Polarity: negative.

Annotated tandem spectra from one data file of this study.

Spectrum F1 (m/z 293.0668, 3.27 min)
137.024 18 C7H5O3- (C7H8O4 lost)
138.032 78 C7H6O3-•
139.040 31 C7H7O3- (C7H6O4 lost)
155.035 9 C7H7O4- (C7H6O3 lost)
191.071 12 C11H11O3- (C3H2O4 lost)
202.079 10
203.071 100 C12H11O3- (C2H2O4 lost)
221.082 87 C12H13O4- (C2O3 lost)
293.066 40 C14H13O7- precursor
ID: Likely formula C14H14O7 ([M-H]-, ion C14H13O7-). Estimated probability 0.89.

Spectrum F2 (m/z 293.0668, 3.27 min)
137.025 17 C7H5O3- (C7H8O4 lost)
138.032 82 C7H6O3-•
139.040 31 C7H7O3- (C7H6O4 lost)
191.072 11 C11H11O3- (C3H2O4 lost)
202.079 17
203.071 100 C12H11O3- (C2H2O4 lost)
221.082 86 C12H13O4- (C2O3 lost)
293.067 37 C14H13O7- precursor
ID: Likely formula C14H14O7 ([M-H]-, ion C14H13O7-). Estimated probability 0.89.

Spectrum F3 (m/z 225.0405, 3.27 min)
122.037 26 C7H6O2-•
137.061 40 C8H9O2- (C2O4 lost)
181.051 100 C9H9O4- (CO2 lost)
225.041 38 C10H9O6- precursor
ID: Likely formula C10H10O6 ([M-H]-, ion C10H9O6-). Estimated probability 0.98.
Ranked candidates for C10H10O6 [M-H]-: 3,4-Dimethoxyphthalic acid, COc1ccc(C(=O)O)c(C(=O)O)c1OC (0.16); 4,5-Dimethoxyphthalic acid, COc1cc(C(=O)O)c(C(=O)O)cc1OC (0.10); 2-[4-(carboxymethyl)-2,5-dihydroxyphenyl]acetic acid, O=C(O)Cc1cc(O)c(CC(=O)O)cc1O (0.07); 3-(carboxymethyl)-4-hydroxy-5-methoxybenzoic acid, COc1cc(C(=O)O)cc(CC(=O)O)c1O (0.06); 3,5-Dimethoxyphthalic acid, COc1cc(OC)c(C(=O)O)c(C(=O)O)c1 (0.03); not listed (0.58)
